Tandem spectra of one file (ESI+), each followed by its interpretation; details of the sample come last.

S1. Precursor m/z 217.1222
{81.0705, 27} (C6H9+)|{83.0498, 28} (C5H7O+)|{111.0444, 34} (C6H7O2+)|{121.0650, 25} (C8H9O+ (loss of C6H8O))|{129.0700, 28} (C10H9+ (loss of C4H8O2))|{143.0856, 44} (C11H11+ (loss of C3H6O2))|{155.0703, 47}|{171.1169, 100} (C13H15+ (loss of CH2O2))|
{173.0810, 27}|{217.1226, 46} (precursor)
Assignment: Composition C14H17O2+; not identified further. Estimated probability 1.00. Energy setting: 27.5.

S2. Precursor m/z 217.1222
{55.0551, 36} (C4H7+)|{83.0498, 51} (C5H7O+)|{111.0444, 65} (C6H7O2+)|{129.0699, 30} (C10H9+ (loss of C4H8O2))|{143.0856, 47} (C11H11+ (loss of C3H6O2))|{145.1013, 23} (C11H13+ (loss of C3H4O2))|{155.0703, 89}|{171.1169, 100} (C13H15+ (loss of CH2O2))|
{173.0810, 46}|{217.1230, 36} (precursor)
Assignment: Composition C14H17O2+; not identified further. Estimated probability 1.00. Energy setting: 27.5.

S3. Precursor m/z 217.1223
{91.0548, 15} (C7H7+)|{105.0703, 16} (C8H9+)|{117.0701, 15} (C9H9+)|{128.0621, 15} (C10H8+•)|{129.0700, 28} (C10H9+ (loss of C4H8O2))|{131.0856, 20} (C10H11+ (loss of C4H6O2))|{143.0856, 47} (C11H11+ (loss of C3H6O2))|{145.1012, 27} (C11H13+ (loss of C3H4O2))|
{171.1168, 100} (C13H15+ (loss of CH2O2))|{217.1226, 34} (precursor)
Assignment: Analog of Dehydrocostus lactone (C=C1C(=O)OC2C1CCC(=C)C1CCC(=C)C12); mass difference -14.0157, -CH2. Formula C14H16O2, [M+H]+. Suggests one CH2 fewer (demethylated form or lower homolog). The formula is firmer than the structure. Energy setting: 27.5.

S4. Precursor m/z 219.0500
{61.0293, 20} (C2H5O2+)|{71.0135, 37} (C3H3O2+)|{75.0448, 53} (C3H7O2+)|{87.0447, 18} (C4H7O2+)|{89.0240, 10} (C3H5O3+)|{103.0394, 62} (C4H7O3+)|{131.0340, 16} (C5H7O4+ (loss of C3H4O3))|{159.0289, 100} (C6H7O5+ (loss of C2H4O2))|
{203.1433, 17}|{219.0496, 9} (precursor)
Assignment: C8H11O7+; most likely C8H10O7 as [M+H]+. No structure assigned. Estimated probability 0.92. Energy setting: 27.5.

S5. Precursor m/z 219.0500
{61.0293, 26} (C2H5O2+)|{71.0136, 42} (C3H3O2+)|{75.0448, 68} (C3H7O2+)|{87.0447, 25} (C4H7O2+)|{103.0394, 78} (C4H7O3+)|{131.0340, 13} (C5H7O4+ (loss of C3H4O3))|{159.0289, 100} (C6H7O5+ (loss of C2H4O2))|{187.0235, 12} (C7H7O6+ (loss of CH4O))|
{203.1431, 27}|{219.0497, 11} (precursor)
Assignment: C8H11O7+; most likely C8H10O7 as [M+H]+. No structure assigned. Estimated probability 0.92. Energy setting: 27.5.

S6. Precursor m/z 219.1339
{60.0453, 100} (C2H6NO+)|{86.0971, 69} (C5H12N+)|{87.0561, 4} (C3H7N2O+)|{90.0556, 4} (C3H8NO2+)|{128.1073, 2} (C7H14NO+ (loss of C2H5NO3))|{132.1021, 47} (C6H14NO2+ (loss of C3H5NO2))|{173.1286, 25} (C8H17N2O2+ (loss of CH2O2))|{201.1238, 4} (C9H17N2O3+ (loss of H2O))|
{203.1432, 12}|{219.1348, 7} (precursor)
Assignment: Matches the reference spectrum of Serylleucine. Formula C9H18N2O4, ion [M+H]+, structure CC(C)CC(NC(=O)C(N)CO)C(=O)O. A positional isomer or stereoisomer could give the same spectrum. Class: Organic acids and derivatives / Carboxylic acids and derivatives. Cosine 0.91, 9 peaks. Energy setting: 27.5.

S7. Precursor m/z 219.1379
{81.0705, 8} (C6H9+)|{91.0547, 12} (C7H7+)|{105.0703, 17} (C8H9+)|{117.0701, 20} (C9H9+)|{119.0858, 15} (C9H11+)|{131.0856, 39} (C10H11+ (loss of C4H8O2))|{143.0855, 8} (C11H11+ (loss of C3H8O2))|{145.1012, 100} (C11H13+ (loss of C3H6O2))|
{173.1326, 45} (C13H17+ (loss of CH2O2))|{219.1385, 20} (precursor)
Assignment: Composition C14H19O2+; not identified further. Estimated probability 1.00. Energy setting: 27.5.

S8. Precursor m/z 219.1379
{81.0705, 7} (C6H9+)|{91.0548, 10} (C7H7+)|{105.0703, 15} (C8H9+)|{117.0701, 20} (C9H9+)|{119.0858, 14} (C9H11+)|{131.0856, 34} (C10H11+ (loss of C4H8O2))|{143.0855, 7} (C11H11+ (loss of C3H8O2))|{145.1012, 100} (C11H13+ (loss of C3H6O2))|
{173.1326, 46} (C13H17+ (loss of CH2O2))|{219.1384, 21} (precursor)
Assignment: Composition C14H19O2+; not identified further. Estimated probability 1.00. Energy setting: 27.5.

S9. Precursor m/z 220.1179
{72.0451, 13} (C3H6NO+)|{85.0654, 9} (C5H9O+)|{90.0555, 100} (C3H8NO2+)|{95.0496, 8} (C6H7O+)|{98.0241, 12} (C4H4NO2+)|{116.0344, 15} (C4H6NO3+)|{124.0759, 18} (C7H10NO+ (loss of C2H8O4))|{184.0968, 19} (C9H14NO3+ (loss of 2 H2O))|
{202.1074, 26} (C9H16NO4+ (loss of H2O))|{220.1179, 27} (precursor)
Assignment: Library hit: pantothenic acid; C9H17NO5; [M+H]+; CC(C)(CO)C(O)C(=O)NCCC(=O)O. Belongs to Organooxygen compounds. Energy setting: 27.5.

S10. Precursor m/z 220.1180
{72.0451, 16} (C3H6NO+)|{85.0654, 10} (C5H9O+)|{90.0555, 100} (C3H8NO2+)|{98.0241, 16} (C4H4NO2+)|{116.0344, 15} (C4H6NO3+)|{124.0758, 20} (C7H10NO+ (loss of C2H8O4))|{142.0863, 9} (C7H12NO2+ (loss of C2H6O3))|{184.0968, 19} (C9H14NO3+ (loss of 2 H2O))|
{202.1074, 29} (C9H16NO4+ (loss of H2O))|{220.1179, 27} (precursor)
Assignment: Neutral formula C9H17NO5 ([M+H]+); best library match pantothenic acid, SMILES CC(C)(CO)C(O)C(=O)NCCC(=O)O. Compound class: Organooxygen compounds. Energy setting: 27.5.

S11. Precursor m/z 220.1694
{118.0654, 10} (C8H8N+)|{132.0809, 2} (C9H10N+ (loss of C5H12O))|{133.0888, 1}|{146.0960, 3} (C10H12N+ (loss of C4H10O))|{162.0913, 6} (C10H12NO+ (loss of C4H10))|{176.1077, 4} (C11H14NO+ (loss of C3H8))|{176.1435, 26} (C12H18N+ (loss of C2H4O))|{177.1151, 1}|
{190.1226, 3} (C12H16NO+ (loss of C2H6))|{220.1696, 100} (precursor)
Assignment: C14H22NO+; most likely C14H21NO as [M+H]+. No structure assigned. Estimated probability 0.97. Energy setting: 27.5.
Possible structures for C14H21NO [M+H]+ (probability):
- 4-(4-butylphenyl)morpholine, CCCCc1ccc(N2CCOCC2)cc1 0.14
- 4-[4-(2-methylpropyl)phenyl]morpholine, CC(C)Cc1ccc(N2CCOCC2)cc1 0.05
- 4-[3-(2-methylpropyl)phenyl]morpholine, CC(C)Cc1cccc(N2CCOCC2)c1 0.04
- not listed 0.77

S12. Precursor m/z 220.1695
{118.0654, 11} (C8H8N+)|{132.0807, 3} (C9H10N+ (loss of C5H12O))|{133.0888, 1}|{146.0961, 3} (C10H12N+ (loss of C4H10O))|{162.0913, 7} (C10H12NO+ (loss of C4H10))|{176.1076, 4} (C11H14NO+ (loss of C3H8))|{176.1434, 27} (C12H18N+ (loss of C2H4O))|{177.1146, 1}|
{190.1225, 4} (C12H16NO+ (loss of C2H6))|{220.1695, 100} (precursor)
Assignment: C14H22NO+; most likely C14H21NO as [M+H]+. No structure assigned. Estimated probability 0.97. Energy setting: 27.5.
Possible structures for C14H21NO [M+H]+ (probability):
- 4-(4-butylphenyl)morpholine, CCCCc1ccc(N2CCOCC2)cc1 0.14
- 4-[4-(2-methylpropyl)phenyl]morpholine, CC(C)Cc1ccc(N2CCOCC2)cc1 0.05
- 4-[3-(2-methylpropyl)phenyl]morpholine, CC(C)Cc1cccc(N2CCOCC2)c1 0.04
- not listed 0.77

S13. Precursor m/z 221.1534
{67.0550, 41} (C5H7+)|{79.0549, 67} (C6H7+)|{81.0706, 68} (C6H9+)|{91.0548, 53} (C7H7+)|{93.0705, 98} (C7H9+)|{95.0497, 82} (C6H7O+)|{105.0703, 58} (C8H9+)|{107.0860, 60} (C8H11+)|
{119.0859, 46} (C9H11+)|{221.1536, 100} (precursor)
Assignment: Composition C14H21O2+; not identified further. Estimated probability 1.00. Energy setting: 27.5.

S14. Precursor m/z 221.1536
{79.0549, 66} (C6H7+)|{81.0705, 39} (C6H9+)|{91.0548, 46} (C7H7+)|{93.0704, 100} (C7H9+)|{95.0861, 21} (C7H11+)|{105.0703, 37} (C8H9+)|{107.0859, 71} (C8H11+)|{119.0858, 38} (C9H11+)|
{161.1325, 34} (C12H17+ (loss of C2H4O2))|{221.1536, 28} (precursor)
Assignment: Composition C14H21O2+; not identified further. Estimated probability 1.00. Energy setting: 27.5.

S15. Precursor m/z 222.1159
{55.0551, 68} (C4H7+)|{83.0862, 100} (C6H11+)|{86.9904, 5} (C3H3OS+)|{101.0966, 17} (C6H13O+)|{105.0009, 9} (C3H5O2S+)|{130.0652, 28}|{148.0755, 7}|{158.0603, 9}|
{176.0707, 26}|{205.0893, 14} (C9H17O3S+ (loss of NH3))
Assignment: Composition C9H20NO3S+; not identified further. Estimated probability 0.95. Energy setting: 27.5.

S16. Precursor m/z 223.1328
{83.0499, 27} (C5H7O+)|{93.0704, 32} (C7H9+)|{95.0861, 23} (C7H11+)|{107.0860, 41} (C8H11+)|{123.0807, 100} (C8H11O+)|{135.1171, 26} (C10H15+ (loss of C3H4O3))|{159.1170, 24} (C12H15+ (loss of CH2O2 + H2O))|{177.1275, 47} (C12H17O+ (loss of CH2O2))|
{205.1223, 27} (C13H17O2+ (loss of H2O))|{223.1332, 38} (precursor)
Assignment: Composition C13H19O3+; not identified further. Estimated probability 1.00. Energy setting: 27.5.

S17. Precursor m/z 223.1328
{69.0343, 25} (C4H5O+)|{81.0705, 28} (C6H9+)|{87.0447, 32} (C4H7O2+)|{91.0547, 30} (C7H7+)|{93.0704, 39} (C7H9+)|{107.0859, 25} (C8H11+)|{109.0651, 56} (C7H9O+)|{121.0650, 57} (C8H9O+)|
{137.0961, 100} (C9H13O+ (loss of C4H6O2))|{223.1329, 42} (precursor)
Assignment: C13H19O3+; most likely C13H18O3 as [M+H]+. No structure assigned. Estimated probability 0.80. Energy setting: 27.5.

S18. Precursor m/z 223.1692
{67.0550, 48} (C5H7+)|{79.0549, 27} (C6H7+)|{81.0706, 100} (C6H9+)|{91.0547, 19} (C7H7+)|{93.0704, 28} (C7H9+)|{95.0860, 96} (C7H11+)|{107.0859, 26} (C8H11+)|{109.1015, 27} (C8H13+)|
{121.1014, 18} (C9H13+)|{223.1689, 49} (precursor)
Assignment: Composition C14H23O2+; not identified further. Estimated probability 1.00. Energy setting: 27.5.

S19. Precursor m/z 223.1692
{67.0551, 27} (C5H7+)|{71.0863, 98} (C5H11+)|{79.0549, 61} (C6H7+)|{81.0705, 36} (C6H9+)|{93.0704, 59} (C7H9+)|{99.0809, 100} (C6H11O+)|{107.0859, 47} (C8H11+)|{135.0805, 27} (C9H11O+ (loss of C5H12O))|
{205.1588, 43} (C14H21O+ (loss of H2O))|{223.1691, 42} (precursor)
Assignment: Composition C14H23O2+; not identified further. Estimated probability 0.99. Energy setting: 27.5.

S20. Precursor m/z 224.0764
{56.9656, 78}|{61.0292, 43} (C2H5O2+)|{69.0342, 47} (C4H5O+)|{85.0291, 47} (C4H5O2+)|{101.0238, 52} (C4H5O3+)|{115.0395, 69} (C5H7O3+)|{129.0185, 100} (C5H5O4+ (loss of C2H9NO3))|{157.0136, 56} (C6H5O5+ (loss of CH9NO2))|
{161.0444, 72} (C6H9O5+ (loss of CH5NO2))|{189.0398, 78} (C7H9O6+ (loss of H2O + NH3))
Assignment: Composition C7H14NO7+; not identified further. Estimated probability 0.99. Energy setting: 27.5.

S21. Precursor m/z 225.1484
{67.0551, 28} (C5H7+)|{93.0705, 21} (C7H9+)|{95.0861, 100} (C7H11+)|{105.0702, 19} (C8H9+)|{107.0860, 28} (C8H11+)|{119.0858, 22} (C9H11+)|{121.1015, 18} (C9H13+)|{123.0806, 48} (C8H11O+)|
{149.0961, 30}|{207.1379, 29}
Assignment: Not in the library, but it fragments like Jasmonic acid (CCC=CCC1C(=O)CCC1CC(=O)O) offset by +14.0157 = +CH2. Formula C13H20O3, [M+H]+. The link is tentative. Energy setting: 27.5.

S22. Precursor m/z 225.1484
{71.0499, 18} (C4H7O+)|{93.0704, 18} (C7H9+)|{105.0703, 17} (C8H9+)|{109.1016, 17} (C8H13+)|{119.0857, 16} (C9H11+)|{121.1014, 38} (C9H13+)|{137.0962, 26} (C9H13O+ (loss of C4H8O2))|{147.1169, 12} (C11H15+ (loss of C2H6O3))|
{149.0961, 100} (C10H13O+ (loss of C3H8O2))|{189.1275, 22} (C13H17O+ (loss of 2 H2O))
Assignment: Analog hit: FA 18:4;O | [M+H]+ | delta -68.0626 | -C5H8. Likely C13H20O3, observed as [M+H]+. The scaffold is a hypothesis. Energy setting: 27.5.

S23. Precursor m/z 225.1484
{71.0499, 18} (C4H7O+)|{93.0704, 16} (C7H9+)|{105.0703, 17} (C8H9+)|{107.0860, 10} (C8H11+)|{109.1015, 14} (C8H13+)|{119.0859, 15} (C9H11+)|{121.1014, 38} (C9H13+)|{137.0962, 23} (C9H13O+ (loss of C4H8O2))|
{149.0962, 100} (C10H13O+ (loss of C3H8O2))|{189.1274, 19} (C13H17O+ (loss of 2 H2O))
Assignment: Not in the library, but it fragments like FA 18:4;O offset by -68.0626 = -C5H8. That gives C13H20O3 ([M+H]+). The scaffold is a hypothesis. Energy setting: 27.5.

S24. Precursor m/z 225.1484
{71.0499, 37} (C4H7O+)|{99.0445, 100} (C5H7O2+)|{107.0859, 42} (C8H11+)|{109.0652, 27} (C7H9O+)|{121.1015, 18} (C9H13+)|{123.0806, 25} (C8H11O+)|{123.1171, 20} (C9H15+)|{167.1068, 24} (C10H15O2+ (loss of C3H6O))|
{183.1381, 44} (C11H19O2+ (loss of C2H2O))|{225.1477, 18} (precursor)
Assignment: Composition C13H21O3+; not identified further. Estimated probability 1.00. Energy setting: 27.5.

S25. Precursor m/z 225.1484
{81.0706, 21} (C6H9+)|{85.0290, 100} (C4H5O2+)|{95.0859, 6} (C7H11+)|{109.1015, 10} (C8H13+)|{121.1015, 10} (C9H13+)|{123.1171, 73} (C9H15+)|{125.0599, 8} (C7H9O2+)|{149.0962, 8} (C10H13O+ (loss of C3H8O2))|
{207.1378, 15} (C13H19O2+ (loss of H2O))|{225.1486, 8} (precursor)
Assignment: Composition C13H21O3+; not identified further. Estimated probability 1.00. Energy setting: 27.5.

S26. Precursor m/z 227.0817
{117.0575, 38} (C8H7N+•)|{130.0653, 46} (C9H8N+ (loss of C4H3NO2))|{143.0730, 26} (C10H9N+•)|{154.0652, 12} (C11H8N+ (loss of C2H3NO2))|{156.0809, 19} (C11H10N+ (loss of C2HNO2))|{157.0761, 21} (C10H9N2+ (loss of C3H2O2))|{181.0756, 9} (C12H9N2+ (loss of CH2O2))|{183.0918, 10} (C12H11N2+ (loss of CO2))|
{185.0710, 100} (C11H9N2O+ (loss of C2H2O))|{227.0811, 38} (precursor)
Assignment: C13H11N2O2+; most likely C13H10N2O2 as [M+H]+. No structure assigned. Estimated probability 0.82. Energy setting: 27.5.

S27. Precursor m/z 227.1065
{128.0623, 11} (C10H8+•)|{129.0700, 12} (C10H9+ (loss of C5H6O2))|{143.0856, 20} (C11H11+ (loss of C4H4O2))|{155.0855, 22} (C12H11+ (loss of C3H4O2))|{165.0699, 30} (C13H9+ (loss of C2H6O2))|{166.0778, 42} (C13H10+•)|{171.1168, 13} (C13H15+ (loss of C2O2))|{181.1012, 99} (C14H13+ (loss of CH2O2))|
{199.1118, 41} (C14H15O+ (loss of CO))|{227.1065, 100} (precursor)
Assignment: Composition C15H15O2+; not identified further. Estimated probability 1.00. Energy setting: 27.5.

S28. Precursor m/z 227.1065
{129.0700, 12} (C10H9+ (loss of C5H6O2))|{141.0698, 12} (C11H9+ (loss of C4H6O2))|{143.0854, 21} (C11H11+ (loss of C4H4O2))|{155.0854, 20} (C12H11+ (loss of C3H4O2))|{165.0699, 29} (C13H9+ (loss of C2H6O2))|{166.0778, 44} (C13H10+•)|{171.1167, 12} (C13H15+ (loss of C2O2))|{181.1011, 100} (C14H13+ (loss of CH2O2))|
{199.1117, 38} (C14H15O+ (loss of CO))|{227.1065, 99} (precursor)
Assignment: Composition C15H15O2+; not identified further. Estimated probability 1.00. Energy setting: 27.5.

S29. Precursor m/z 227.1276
{55.0551, 29} (C4H7+)|{79.0549, 38} (C6H7+)|{81.0705, 37} (C6H9+)|{93.0704, 50} (C7H9+)|{95.0860, 68} (C7H11+)|{107.0857, 38} (C8H11+)|{135.1168, 71} (C10H15+ (loss of C2H4O4))|{145.1012, 37} (C11H13+ (loss of CH6O4))|
{163.1117, 100} (C11H15O+ (loss of CH2O2 + H2O))|{227.1265, 99} (precursor)
Assignment: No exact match. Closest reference: Dihydroactinidiolide, CC1(C)CCCC2(C)OC(=O)C=C12 ([M+H]+ 181.1223), shifted by +46.0055 (+CH2O2). So [M+H]+ of C12H18O4. The formula is firmer than the structure. Energy setting: 27.5.

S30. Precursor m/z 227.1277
{55.0187, 35} (C3H3O+)|{69.0707, 19} (C5H9+)|{85.0655, 14} (C5H9O+)|{93.0704, 15} (C7H9+)|{95.0861, 26} (C7H11+)|{97.0654, 19} (C6H9O+)|{107.0860, 31} (C8H11+)|{123.0807, 15} (C8H11O+)|
{163.1120, 19} (C11H15O+ (loss of CH2O2 + H2O))|{169.0861, 100} (C9H13O3+ (loss of C3H6O))
Assignment: C12H19O4+; most likely C12H18O4 as [M+H]+. No structure assigned. Estimated probability 0.91. Energy setting: 27.5.

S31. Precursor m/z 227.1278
{55.0187, 32} (C3H3O+)|{69.0707, 20} (C5H9+)|{85.0654, 18} (C5H9O+)|{95.0860, 26} (C7H11+)|{97.0653, 18} (C6H9O+)|{105.0703, 17} (C8H9+)|{107.0859, 35} (C8H11+)|{163.1119, 20} (C11H15O+ (loss of CH2O2 + H2O))|
{169.0860, 100} (C9H13O3+ (loss of C3H6O))|{181.1012, 22}
Assignment: C12H19O4+; most likely C12H18O4 as [M+H]+. No structure assigned. Estimated probability 0.90. Energy setting: 27.5.

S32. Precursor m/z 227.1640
{55.0551, 77} (C4H7+)|{67.0550, 40} (C5H7+)|{71.0499, 66} (C4H7O+)|{81.0705, 46} (C6H9+)|{83.0861, 44} (C6H11+)|{97.0653, 100} (C6H9O+)|{97.1017, 56} (C7H13+)|{125.0962, 40} (C8H13O+)|
{195.1380, 46} (C12H19O2+ (loss of CH4O))|{227.1635, 89} (precursor)
Assignment: Composition C13H23O3+; not identified further. Estimated probability 1.00. Energy setting: 27.5.

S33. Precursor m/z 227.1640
{71.0499, 30} (C4H7O+)|{95.0497, 100} (C6H7O+)|{97.0653, 24} (C6H9O+)|{99.0809, 40} (C6H11O+)|{107.0859, 32} (C8H11+)|{121.1014, 28} (C9H13+)|{125.0963, 25} (C8H13O+)|{133.1012, 36} (C10H13+ (loss of C3H10O3))|
{153.0911, 41} (C9H13O2+ (loss of C4H10O))|{227.1635, 54} (precursor)
Assignment: C13H23O3+; most likely C13H22O3 as [M+H]+. No structure assigned. Estimated probability 0.93. Energy setting: 27.5.

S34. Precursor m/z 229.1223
{91.0548, 30} (C7H7+)|{105.0703, 23} (C8H9+)|{129.0700, 29} (C10H9+)|{141.0700, 23} (C11H9+ (loss of C4H8O2))|{155.0854, 45} (C12H11+ (loss of C3H6O2))|{157.1012, 35} (C12H13+ (loss of C3H4O2))|{168.0936, 28} (C13H12+•)|{183.1169, 72} (C14H15+ (loss of CH2O2))|
{201.0910, 54} (C13H13O2+ (loss of C2H4))|{229.1223, 100} (precursor)
Assignment: Composition C15H17O2+; not identified further. Estimated probability 1.00. Energy setting: 27.5.

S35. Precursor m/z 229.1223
{142.0778, 10}|{143.0855, 10} (C11H11+ (loss of C4H6O2))|{155.0855, 33} (C12H11+ (loss of C3H6O2))|{168.0934, 19} (C13H12+•)|{173.1324, 7} (C13H17+ (loss of C2O2))|{183.1169, 100} (C14H15+ (loss of CH2O2))|{193.1012, 9} (C15H13+ (loss of 2 H2O))|{201.1276, 9} (C14H17O+ (loss of CO))|
{211.1115, 10} (C15H15O+ (loss of H2O))|{229.1220, 32} (precursor)
Assignment: Composition C15H17O2+; not identified further. Estimated probability 1.00. Energy setting: 27.5.

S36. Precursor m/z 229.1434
{67.0550, 39} (C5H7+)|{69.0707, 15} (C5H9+)|{81.0705, 11} (C6H9+)|{95.0862, 10} (C7H11+)|{109.1015, 100} (C8H13+)|{119.0857, 9} (C9H11+)|{123.1169, 10} (C9H15+)|{127.1119, 32} (C8H15O+)|
{173.1175, 16} (C9H17O3+ (loss of C3H4O))|{179.1063, 12} (C11H15O2+ (loss of CH6O2))
Assignment: C12H21O4+; most likely C12H20O4 as [M+H]+. No structure assigned. Class: Keto acids and derivatives. Estimated probability 0.95. Energy setting: 27.5.

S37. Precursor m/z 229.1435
{55.0551, 56} (C4H7+)|{67.0551, 60} (C5H7+)|{69.0707, 45} (C5H9+)|{81.0706, 100} (C6H9+)|{83.0498, 43} (C5H7O+)|{105.0704, 45} (C8H9+)|{109.1015, 73} (C8H13+)|{123.1171, 50} (C9H15+)|
{147.1169, 80} (C11H15+ (loss of CH6O4))|{211.1690, 48}
Assignment: C12H21O4+; most likely C12H20O4 as [M+H]+. No structure assigned. Estimated probability 0.91. Energy setting: 27.5.

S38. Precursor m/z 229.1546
{58.0660, 7} (C3H8N+)|{60.0816, 9} (C3H10N+)|{70.0659, 40} (C4H8N+)|{72.0816, 5} (C4H10N+)|{84.0450, 3} (C4H6NO+)|{114.0555, 4} (C5H8NO2+)|{118.0867, 3} (C5H12NO2+)|{124.0762, 3} (C7H10NO+)|
{142.0863, 33} (C7H12NO2+ (loss of C4H9NO))|{229.1547, 100} (precursor)
Assignment: Composition C11H21N2O3+; not identified further. Class: Carboxylic acids and derivatives. Estimated probability 1.00. Energy setting: 27.5.
Possible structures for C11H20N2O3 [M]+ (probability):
- Tmap, CC(C(=O)N1CCCC1C(=O)[O-])[N+](C)(C)C 0.30
- not listed 0.70

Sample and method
Study organism: Taraxacum mongolicum
Acquired on: Q Exactive
Project: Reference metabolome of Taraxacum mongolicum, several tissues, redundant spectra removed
